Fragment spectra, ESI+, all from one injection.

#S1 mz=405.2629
197.133 237 C15H17+
209.118 154 C12H17O3+
305.229 321
323.237 337 C23H31O+ (loss of CH6O4)
351.233 659 C24H31O2+ (loss of 3 H2O)
352.242 190
369.242 814 C24H33O3+ (loss of 2 H2O)
370.246 208
387.251 999 C24H35O4+ (loss of H2O)
388.253 180
-> Ion C24H37O5+, likely [M+H]+ of C24H36O5; structure open. Estimated probability 0.76. tR 4.1 min.

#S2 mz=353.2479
183.118 124
209.133 162 C16H17+
227.142 185 C16H19O+
245.153 289 C16H21O2+
253.158 222 C18H21O+
271.169 272 C18H23O2+ (loss of C6H10)
297.183 133 C20H25O2+ (loss of C4H8)
317.226 146 C24H29+ (loss of 2 H2O)
335.231 160
353.248 999 C24H33O2+ (precursor)
-> Ion formula C24H33O2+; adduct and structure open. Possibly formed in the source. Estimated probability 1.00. tR 4.3 min.

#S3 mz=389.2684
245.154 165 C16H21O2+
335.236 347 C24H31O+ (loss of 3 H2O)
351.233 231
353.247 999 C24H33O2+ (loss of 2 H2O)
354.250 210
369.240 344
370.246 116
371.258 683 C24H35O3+ (loss of H2O)
387.253 202
389.270 812 C24H37O4+ (precursor)
-> Ion formula C24H37O4+; adduct and structure open. Estimated probability 1.00. tR 4.4 min.

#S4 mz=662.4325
89.060 76 C4H9O2+
133.085 189
143.106 554 C8H15O2+
144.110 98
177.116 133
381.143 67
645.399 171
646.405 170
660.366 67
662.433 999 C30H64NO14+ (precursor)
-> Ion formula C30H64NO14+; adduct and structure open. Estimated probability 0.91. tR 4.4 min.

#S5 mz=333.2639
95.086 187 C7H11+
121.100 191 C9H13+
127.112 137 C8H15O+
181.123 162 C11H17O2+
187.134 302
201.147 164
261.220 113 C18H29O+ (loss of H8O4)
279.232 999 C18H31O2+ (loss of 3 H2O)
280.233 308
297.243 384 C18H33O3+ (loss of 2 H2O)
-> Ion C18H37O5+, likely [M+H]+ of C18H36O5; structure open. Estimated probability 0.92. tR 4.8 min.
Structure candidates for C18H36O5 [M+H]+, most likely first: 9% 10,11,12-trihydroxyoctadecanoic acid, CCCCCCC(O)C(O)C(O)CCCCCCCCC(=O)O; 4% 9,11,12-trihydroxyoctadecanoic acid, CCCCCCC(O)C(O)CC(O)CCCCCCCC(=O)O; 4% 9,10,12-trihydroxyoctadecanoic acid, CCCCCCC(O)CC(O)C(O)CCCCCCCC(=O)O; 3% Isophloionolic acid, O=C(O)CCCCCCCC(O)C(O)CCCCCCCCO; 80% none of these

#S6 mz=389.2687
145.101 56 C11H13+
147.117 70 C11H15+
325.255 406
326.254 52
335.236 47 C24H31O+ (loss of 3 H2O)
353.248 236 C24H33O2+ (loss of 2 H2O)
371.258 999 C24H35O3+ (loss of H2O)
372.264 251
373.265 49
389.270 126 C24H37O4+ (precursor)
-> Ion formula C24H37O4+; adduct and structure open. Estimated probability 1.00. tR 5.1 min.

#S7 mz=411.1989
93.070 21 C7H9+
107.086 18 C8H11+
149.132 165 C11H17+
150.136 18
291.158 40 C17H23O4+
349.197 21 C18H30NaO5+ (loss of CH2O3)
351.179 126
352.184 32
409.221 96
411.200 999 C19H32NaO8+ (precursor)
-> Ion C19H32NaO8+, likely [M+Na]+ of C19H32O8; structure open. Estimated probability 0.99. tR 5.2 min.

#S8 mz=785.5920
215.180 61 C16H23+
339.269 58 C24H35O+
355.264 66 C24H35O2+
357.279 999 C24H37O2+
358.283 220
373.272 72 C24H37O3+
375.290 108 C24H39O3+
376.290 49
783.344 115
785.593 86 C48H81O8+ (precursor)
-> Ion formula C48H81O8+; adduct and structure open. Estimated probability 1.00. tR 5.4 min.

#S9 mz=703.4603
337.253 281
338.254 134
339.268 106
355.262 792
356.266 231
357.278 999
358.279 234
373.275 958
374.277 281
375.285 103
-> Unknown. tR 5.4 min.

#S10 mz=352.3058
85.100 78 C6H13+
89.059 222
109.072 45
133.084 247
151.148 129 C11H19+
177.112 58
195.122 999 C8H19O5+
196.124 79
335.277 720 C18H39O5+ (loss of NH3)
336.282 167
-> Ion C18H42NO5+, likely [M+NH4]+ of C18H38O5; structure open. Likely class: Organooxygen compounds. Estimated probability 0.97. tR 5.9 min.
Structure candidates for C18H38O5 [M+NH4]+, most likely first: 49% 2-[2-[2-(2-decoxyethoxy)ethoxy]ethoxy]ethanol, CCCCCCCCCCOCCOCCOCCOCCO; 6% 2-[2-[2-[2-(2-methylnonoxy)ethoxy]ethoxy]ethoxy]ethanol, CCCCCCCC(C)COCCOCCOCCOCCO; 6% 2-[2-[2-[2-(8-methylnonoxy)ethoxy]ethoxy]ethoxy]ethanol, CC(C)CCCCCCCOCCOCCOCCOCCO; 4% 2-[2-[2-[2-(2-propylheptoxy)ethoxy]ethoxy]ethoxy]ethanol, CCCCCC(CCC)COCCOCCOCCOCCO; 35% none of these

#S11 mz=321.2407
81.069 76 C6H9+
85.101 66 C6H13+
89.060 76
151.092 31
303.184 34
310.776 45
321.241 999 C18H34NaO3+ (precursor)
-> Ion formula C18H34NaO3+; adduct and structure open. This ion alone may not settle the call. Estimated probability 0.92. tR 6.6 min.

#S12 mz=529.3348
87.045 6 C4H7O2+
89.059 12 C4H9O2+
133.089 14
255.232 13 C16H31O2+
261.133 7 C12H21O6+
275.109 8 C10H20NaO7+
319.137 91
471.335 41
472.330 13
529.335 999 C26H50NaO9+ (precursor)
-> Ion C26H50NaO9+, likely [M+Na]+ of C26H50O9; structure open. Estimated probability 0.96. tR 6.9 min.
Structure candidates for C26H50O9 [M+Na]+, most likely first: 21% CCCCCCCCCCCCCC(=O)OCCOCCOCCOCCOCCOCC(=O)O (in silico); 79% none of these

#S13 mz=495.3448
89.059 191
102.068 37
133.086 267
175.097 27
177.112 147
221.137 74
267.268 56 C18H35O+
311.295 999 C20H39O2+
312.298 219
313.303 39
-> Ion formula C30H48NaO4+; adduct and structure open. This ion alone may not settle the call. Estimated probability 0.93. tR 7.9 min.

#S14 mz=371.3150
101.059 187 C5H9O2+
111.043 155 C6H7O2+
112.051 40
113.128 44
128.976 53
129.054 999 C6H9O3+
147.065 830 C6H11O4+
241.181 117 C14H25O3+
259.191 82 C14H27O4+
355.060 43
-> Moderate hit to Di(2-ethylhexyl) adipate, CCCCC(CC)COC(=O)CCCCC(=O)OCC(CC)CCCC; C22H42O4 as [M+H]+. The formula is firmer than the structure. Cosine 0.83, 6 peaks. tR 8.4 min.

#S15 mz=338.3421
83.085 37 C6H11+
97.101 34 C7H13+
100.074 32
111.115 34
128.107 42 C7H14NO+
156.138 43 C9H18NO+
170.152 35
303.303 55 C22H39+ (loss of H2O + NH3)
321.315 181 C22H41O+ (loss of NH3)
338.342 999 C22H44NO+ (precursor)
-> Ion C22H44NO+, likely [M+H]+ of C22H43NO; structure open. Estimated probability 0.95. tR 8.4 min.

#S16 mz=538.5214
264.268 761 C18H34N+
265.268 221
282.280 410 C18H36NO+
283.284 204
479.331 298
489.795 165
520.509 999 C34H66NO2+ (loss of H2O)
521.512 255
535.331 143
536.579 271
-> Head-group and chain ions give ceramide: Cer 18:1;O2/16:0, C34H67NO3, [M+H]+. Double-bond positions are not determined. tR 9.9 min.

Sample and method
Organism or sample type: Homo sapiens
Instrument: maXis impact HD
Sample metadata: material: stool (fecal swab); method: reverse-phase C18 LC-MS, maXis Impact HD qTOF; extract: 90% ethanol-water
Data set: American Gut Phase 1 - Metabolomics
